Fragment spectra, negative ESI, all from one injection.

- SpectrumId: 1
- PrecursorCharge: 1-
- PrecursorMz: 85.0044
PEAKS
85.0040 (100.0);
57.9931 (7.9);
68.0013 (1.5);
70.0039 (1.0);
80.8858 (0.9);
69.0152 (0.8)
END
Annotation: C2HN2O2-; most likely C2H2N2O2 as [M-H]-. No structure assigned. Estimated probability 0.93. It comes off at 34 s. CE 35.

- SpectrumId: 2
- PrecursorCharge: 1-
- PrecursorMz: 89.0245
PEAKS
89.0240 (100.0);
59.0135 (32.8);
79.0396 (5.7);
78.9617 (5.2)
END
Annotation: C3H5O3-; most likely C3H6O3 as [M-H]-. No structure assigned. Estimated probability 0.95. It comes off at 37 s. CE 35.
Structure candidates for C3H6O3 [M-H]-, most likely first: 3-hydroxypropionic acid, O=C(O)CCO 0.36; Methoxyacetic acid, COCC(=O)O 0.11; 3-(hydroxymethyl)oxiran-2-ol, OCC1OC1O 0.10; not listed 0.43

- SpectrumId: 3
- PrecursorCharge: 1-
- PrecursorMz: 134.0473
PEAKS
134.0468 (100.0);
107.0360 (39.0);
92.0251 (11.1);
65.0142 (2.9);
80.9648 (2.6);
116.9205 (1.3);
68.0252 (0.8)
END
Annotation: C5H5N5, seen as [M-H]-; assigned to Adenine, Nc1nc[nH]c2ncnc1-2. Estimated probability 0.95. It comes off at 38 s. CE 35.
Structure candidates for C5H5N5 [M-H]-, most likely first: Adenine, Nc1nc[nH]c2ncnc1-2 0.95; not listed 0.05

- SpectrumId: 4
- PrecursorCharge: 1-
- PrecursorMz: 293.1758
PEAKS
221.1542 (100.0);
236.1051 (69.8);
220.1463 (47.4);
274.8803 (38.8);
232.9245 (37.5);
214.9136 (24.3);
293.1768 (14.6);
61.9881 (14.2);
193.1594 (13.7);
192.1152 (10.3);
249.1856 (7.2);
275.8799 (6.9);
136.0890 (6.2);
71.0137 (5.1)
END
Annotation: Ion formula C17H25O4-; adduct and structure open. Class: Prenol lipids. Estimated probability 1.00. It comes off at 38 s. CE 35.

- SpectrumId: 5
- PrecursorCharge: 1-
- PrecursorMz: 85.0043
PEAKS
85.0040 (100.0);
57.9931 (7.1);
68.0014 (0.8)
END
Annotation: C2HN2O2-; most likely C2H2N2O2 as [M-H]-. No structure assigned. Estimated probability 0.99. It comes off at 39 s. CE 35.
Structure candidates for C2H2N2O2 [M-H]-, most likely first: 1-cyano-N-hydroxyformamide, N#CC(=O)NO 0.50; Furoxan, [O-][n+]1ccno1 0.07; not listed 0.43

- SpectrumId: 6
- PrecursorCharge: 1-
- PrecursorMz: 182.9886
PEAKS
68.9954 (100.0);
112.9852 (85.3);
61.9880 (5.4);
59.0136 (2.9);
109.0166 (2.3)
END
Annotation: Ion formula C3HF6O2-; adduct and structure open. Class: Organooxygen compounds. Estimated probability 0.99. It comes off at 39 s. CE 35.

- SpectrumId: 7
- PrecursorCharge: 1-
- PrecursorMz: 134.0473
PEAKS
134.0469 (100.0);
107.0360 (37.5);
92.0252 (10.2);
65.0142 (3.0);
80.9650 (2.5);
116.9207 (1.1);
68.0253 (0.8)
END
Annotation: C5H5N5, seen as [M-H]-; assigned to Adenine, Nc1nc[nH]c2ncnc1-2. Estimated probability 0.95. It comes off at 42 s. CE 35.
Structure candidates for C5H5N5 [M-H]-, most likely first: Adenine, Nc1nc[nH]c2ncnc1-2 0.95; not listed 0.05

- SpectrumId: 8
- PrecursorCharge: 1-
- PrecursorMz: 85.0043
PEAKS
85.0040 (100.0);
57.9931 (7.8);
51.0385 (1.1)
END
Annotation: C2HN2O2-; most likely C2H2N2O2 as [M-H]-. No structure assigned. Estimated probability 0.94. It comes off at 43 s. CE 35.

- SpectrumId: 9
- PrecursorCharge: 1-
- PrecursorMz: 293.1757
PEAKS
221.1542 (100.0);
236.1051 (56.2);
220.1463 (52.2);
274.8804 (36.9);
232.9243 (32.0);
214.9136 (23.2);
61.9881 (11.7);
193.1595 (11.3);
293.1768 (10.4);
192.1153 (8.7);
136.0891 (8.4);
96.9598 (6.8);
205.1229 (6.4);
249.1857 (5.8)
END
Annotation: Ion formula C17H25O4-; adduct and structure open. Class: Prenol lipids. Estimated probability 1.00. It comes off at 44 s. CE 35.

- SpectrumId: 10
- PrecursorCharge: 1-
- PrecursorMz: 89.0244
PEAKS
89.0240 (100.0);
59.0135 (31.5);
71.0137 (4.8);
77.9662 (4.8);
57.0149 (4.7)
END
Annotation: C3H5O3-; most likely C3H6O3 as [M-H]-. No structure assigned. Estimated probability 0.91. It comes off at 46 s. CE 35.
Structure candidates for C3H6O3 [M-H]-, most likely first: Dihydroxyacetone, O=C(CO)CO 0.18; 3-hydroxypropionic acid, O=C(O)CCO 0.08; Methoxyacetic acid, COCC(=O)O 0.05; not listed 0.69

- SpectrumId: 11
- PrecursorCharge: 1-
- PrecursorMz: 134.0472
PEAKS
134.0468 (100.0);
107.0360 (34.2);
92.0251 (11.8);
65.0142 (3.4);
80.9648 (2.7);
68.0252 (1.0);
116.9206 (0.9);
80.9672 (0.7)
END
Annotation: C5H5N5, seen as [M-H]-; assigned to Adenine, Nc1nc[nH]c2ncnc1-2. Estimated probability 0.94. It comes off at 47 s. CE 35.
Structure candidates for C5H5N5 [M-H]-, most likely first: Adenine, Nc1nc[nH]c2ncnc1-2 0.94; not listed 0.06

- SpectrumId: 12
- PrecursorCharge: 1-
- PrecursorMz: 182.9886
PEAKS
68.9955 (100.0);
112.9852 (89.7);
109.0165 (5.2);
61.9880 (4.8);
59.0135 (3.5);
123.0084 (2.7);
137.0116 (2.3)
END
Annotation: Ion formula C3HF6O2-; adduct and structure open. Class: Organooxygen compounds. Estimated probability 0.99. It comes off at 48 s. CE 35.

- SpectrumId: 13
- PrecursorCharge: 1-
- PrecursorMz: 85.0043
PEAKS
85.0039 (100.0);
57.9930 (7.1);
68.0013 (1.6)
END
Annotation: C2HN2O2-; most likely C2H2N2O2 as [M-H]-. No structure assigned. Estimated probability 0.99. It comes off at 51 s. CE 35.
Structure candidates for C2H2N2O2 [M-H]-, most likely first: 1-cyano-N-hydroxyformamide, N#CC(=O)NO 0.50; Furoxan, [O-][n+]1ccno1 0.07; not listed 0.43

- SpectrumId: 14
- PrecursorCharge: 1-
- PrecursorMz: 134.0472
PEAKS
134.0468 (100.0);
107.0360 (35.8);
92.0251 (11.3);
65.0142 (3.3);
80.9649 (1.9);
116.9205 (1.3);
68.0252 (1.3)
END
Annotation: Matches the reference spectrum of Adenine. Formula C5H5N5, ion [M-H]-, structure Nc1ncnc2[nH]cnc12. Class: Imidazopyrimidines. It comes off at 52 s. CE 35.

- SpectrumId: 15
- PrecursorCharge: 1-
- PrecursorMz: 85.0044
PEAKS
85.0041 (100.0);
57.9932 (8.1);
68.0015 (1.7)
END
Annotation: C2HN2O2-; most likely C2H2N2O2 as [M-H]-. No structure assigned. Estimated probability 0.99. It comes off at 56 s. CE 35.
Structure candidates for C2H2N2O2 [M-H]-, most likely first: 1-cyano-N-hydroxyformamide, N#CC(=O)NO 0.50; Furoxan, [O-][n+]1ccno1 0.07; not listed 0.43

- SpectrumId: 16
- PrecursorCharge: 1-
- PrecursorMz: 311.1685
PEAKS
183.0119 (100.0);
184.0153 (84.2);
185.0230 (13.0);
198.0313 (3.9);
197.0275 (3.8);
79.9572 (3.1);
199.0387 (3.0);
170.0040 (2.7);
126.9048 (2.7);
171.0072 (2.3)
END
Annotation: C17H27O3S-; most likely C17H28O3S as [M-H]-. No structure assigned. Class: Benzene and substituted derivatives. Estimated probability 0.96. It comes off at 57 s. CE 35.
Structure candidates for C17H28O3S [M-H]-, most likely first: 4-undecan-3-ylbenzenesulfonic acid, CCCCCCCCC(CC)c1ccc(S(=O)(=O)O)cc1 0.08; 4-undecylbenzenesulfonic acid, CCCCCCCCCCCc1ccc(S(=O)(=O)O)cc1 0.06; C11-LAS, CCCCCCC(CCCC)c1ccc(S(=O)(=O)O)cc1 0.04; 4-undecan-2-ylbenzenesulfonic acid, CCCCCCCCCC(C)c1ccc(S(=O)(=O)O)cc1 0.04; 4-undecan-4-ylbenzenesulfonic acid, CCCCCCCC(CCC)c1ccc(S(=O)(=O)O)cc1 (in silico) 0.03; not listed 0.75

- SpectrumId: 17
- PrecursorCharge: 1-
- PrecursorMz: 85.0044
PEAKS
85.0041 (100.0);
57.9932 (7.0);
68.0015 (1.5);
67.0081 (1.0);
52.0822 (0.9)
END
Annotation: C2HN2O2-; most likely C2H2N2O2 as [M-H]-. No structure assigned. Estimated probability 0.98. It comes off at 60 s. CE 35.
Structure candidates for C2H2N2O2 [M-H]-, most likely first: 1-cyano-N-hydroxyformamide, N#CC(=O)NO 0.29; Furoxan, [O-][n+]1ccno1 0.09; not listed 0.62

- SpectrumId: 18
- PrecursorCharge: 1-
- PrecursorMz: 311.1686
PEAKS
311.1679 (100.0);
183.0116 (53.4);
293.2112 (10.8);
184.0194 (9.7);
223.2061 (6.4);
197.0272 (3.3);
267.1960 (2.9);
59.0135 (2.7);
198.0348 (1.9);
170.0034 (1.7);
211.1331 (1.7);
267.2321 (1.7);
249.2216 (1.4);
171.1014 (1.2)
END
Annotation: C17H27O3S-; most likely C17H28O3S as [M-H]-. No structure assigned. Class: Benzene and substituted derivatives. Estimated probability 0.95. It comes off at 61 s. CE 35.
Structure candidates for C17H28O3S [M-H]-, most likely first: 4-undecan-3-ylbenzenesulfonic acid, CCCCCCCCC(CC)c1ccc(S(=O)(=O)O)cc1 0.13; 4-undecan-6-ylbenzenesulfonic acid, CCCCCC(CCCCC)c1ccc(S(=O)(=O)O)cc1 0.11; C11-LAS, CCCCCCC(CCCC)c1ccc(S(=O)(=O)O)cc1 0.07; 4-undecan-2-ylbenzenesulfonic acid, CCCCCCCCCC(C)c1ccc(S(=O)(=O)O)cc1 0.07; not listed 0.62

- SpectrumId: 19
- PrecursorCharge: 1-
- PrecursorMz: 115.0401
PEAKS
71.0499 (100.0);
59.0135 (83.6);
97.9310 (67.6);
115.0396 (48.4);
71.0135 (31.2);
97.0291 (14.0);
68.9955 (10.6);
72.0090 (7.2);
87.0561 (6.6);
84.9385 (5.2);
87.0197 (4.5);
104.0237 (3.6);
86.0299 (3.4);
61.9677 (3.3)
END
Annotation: Ion formula C5H7O3-; adduct and structure open. Estimated probability 1.00. It comes off at 64 s. CE 35.

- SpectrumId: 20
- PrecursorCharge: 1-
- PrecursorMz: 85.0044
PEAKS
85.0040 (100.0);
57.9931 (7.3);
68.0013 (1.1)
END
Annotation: C2HN2O2-; most likely C2H2N2O2 as [M-H]-. No structure assigned. Estimated probability 0.99. It comes off at 65 s. CE 35.
Structure candidates for C2H2N2O2 [M-H]-, most likely first: 1-cyano-N-hydroxyformamide, N#CC(=O)NO 0.50; Furoxan, [O-][n+]1ccno1 0.07; not listed 0.43

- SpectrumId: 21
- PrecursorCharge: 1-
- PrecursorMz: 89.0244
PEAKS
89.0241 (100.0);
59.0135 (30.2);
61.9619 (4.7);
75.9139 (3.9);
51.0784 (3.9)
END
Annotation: C3H5O3-; most likely C3H6O3 as [M-H]-. No structure assigned. Estimated probability 0.95. It comes off at 74 s. CE 35.
Structure candidates for C3H6O3 [M-H]-, most likely first: 3-hydroxypropionic acid, O=C(O)CCO 0.36; Methoxyacetic acid, COCC(=O)O 0.09; 3-(hydroxymethyl)oxiran-2-ol, OCC1OC1O 0.08; not listed 0.47

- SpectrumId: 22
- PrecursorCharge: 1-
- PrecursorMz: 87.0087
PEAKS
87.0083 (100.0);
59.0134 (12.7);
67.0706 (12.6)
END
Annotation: Ion formula C3H3O3-; adduct and structure open. This ion alone may not settle the call. Estimated probability 0.92. It comes off at 76 s. CE 35.

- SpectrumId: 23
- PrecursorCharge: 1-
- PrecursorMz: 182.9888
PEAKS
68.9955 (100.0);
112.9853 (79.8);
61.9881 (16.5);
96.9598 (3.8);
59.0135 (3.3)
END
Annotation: Ion formula C3HF6O2-; adduct and structure open. Class: Organooxygen compounds. Estimated probability 0.99. It comes off at 78 s. CE 35.

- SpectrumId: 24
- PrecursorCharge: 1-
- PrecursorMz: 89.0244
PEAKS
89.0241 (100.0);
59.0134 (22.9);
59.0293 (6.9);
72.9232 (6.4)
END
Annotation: C3H5O3-; most likely C3H6O3 as [M-H]-. No structure assigned. Estimated probability 0.93. It comes off at 79 s. CE 35.
Structure candidates for C3H6O3 [M-H]-, most likely first: 3-hydroxypropionic acid, O=C(O)CCO 0.36; 3-(hydroxymethyl)oxiran-2-ol, OCC1OC1O 0.11; Methoxyacetic acid, COCC(=O)O 0.09; not listed 0.44

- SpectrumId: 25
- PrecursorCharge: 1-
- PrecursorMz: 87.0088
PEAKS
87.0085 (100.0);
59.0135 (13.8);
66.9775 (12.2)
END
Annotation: Ion formula C3H3O3-; adduct and structure open. This ion alone may not settle the call. Estimated probability 0.93. It comes off at 81 s. CE 35.

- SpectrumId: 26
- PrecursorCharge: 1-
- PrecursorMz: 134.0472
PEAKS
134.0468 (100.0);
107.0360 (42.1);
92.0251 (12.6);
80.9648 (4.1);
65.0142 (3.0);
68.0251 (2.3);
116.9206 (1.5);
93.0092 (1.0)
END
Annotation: C5H5N5, seen as [M-H]-; assigned to Adenine, Nc1nc[nH]c2ncnc1-2. Estimated probability 0.94. It comes off at 82 s. CE 35.
Structure candidates for C5H5N5 [M-H]-, most likely first: Adenine, Nc1nc[nH]c2ncnc1-2 0.94; not listed 0.06

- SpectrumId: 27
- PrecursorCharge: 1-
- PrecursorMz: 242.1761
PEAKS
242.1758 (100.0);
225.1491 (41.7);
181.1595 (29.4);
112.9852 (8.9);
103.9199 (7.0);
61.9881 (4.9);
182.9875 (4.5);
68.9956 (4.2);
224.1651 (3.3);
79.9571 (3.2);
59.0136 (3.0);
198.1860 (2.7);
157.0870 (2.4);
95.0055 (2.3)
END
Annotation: Ion formula C13H24NO3-; adduct and structure open. Class: Fatty Acyls. Estimated probability 1.00. It comes off at 85 s. CE 35.

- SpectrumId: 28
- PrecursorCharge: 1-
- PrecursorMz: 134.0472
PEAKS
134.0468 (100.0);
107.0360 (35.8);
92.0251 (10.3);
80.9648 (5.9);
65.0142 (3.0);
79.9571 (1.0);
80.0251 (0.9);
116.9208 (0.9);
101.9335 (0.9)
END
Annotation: C5H5N5, seen as [M-H]-; assigned to Adenine, Nc1nc[nH]c2ncnc1-2. Estimated probability 0.93. It comes off at 86 s. CE 35.
Structure candidates for C5H5N5 [M-H]-, most likely first: Adenine, Nc1nc[nH]c2ncnc1-2 0.93; not listed 0.07

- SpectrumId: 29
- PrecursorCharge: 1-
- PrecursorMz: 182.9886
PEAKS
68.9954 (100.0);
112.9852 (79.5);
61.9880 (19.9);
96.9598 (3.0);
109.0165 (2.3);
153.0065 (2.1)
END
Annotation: Ion formula C3HF6O2-; adduct and structure open. Class: Organooxygen compounds. Estimated probability 0.99. It comes off at 88 s. CE 35.

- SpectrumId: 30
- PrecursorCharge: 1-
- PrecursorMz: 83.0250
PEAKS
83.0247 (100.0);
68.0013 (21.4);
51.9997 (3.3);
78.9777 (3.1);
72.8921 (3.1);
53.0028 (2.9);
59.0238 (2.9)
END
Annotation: C3H3N2O-; most likely C3H4N2O as [M-H]-. No structure assigned. Estimated probability 0.97. It comes off at 90 s. CE 35.
Structure candidates for C3H4N2O [M-H]-, most likely first: 1,3-Dihydroimidazol-2-one, O=c1[nH]cc[nH]1 0.17; not listed 0.83

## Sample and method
Species: Homo sapiens
Mass spectrometer: Thermo Orbitrap Fusion Lumos Tribrid
Material: pre-infusion CD19 CAR-T cells
Clinical group: leukemia
Method: HILIC negative mode
Sample: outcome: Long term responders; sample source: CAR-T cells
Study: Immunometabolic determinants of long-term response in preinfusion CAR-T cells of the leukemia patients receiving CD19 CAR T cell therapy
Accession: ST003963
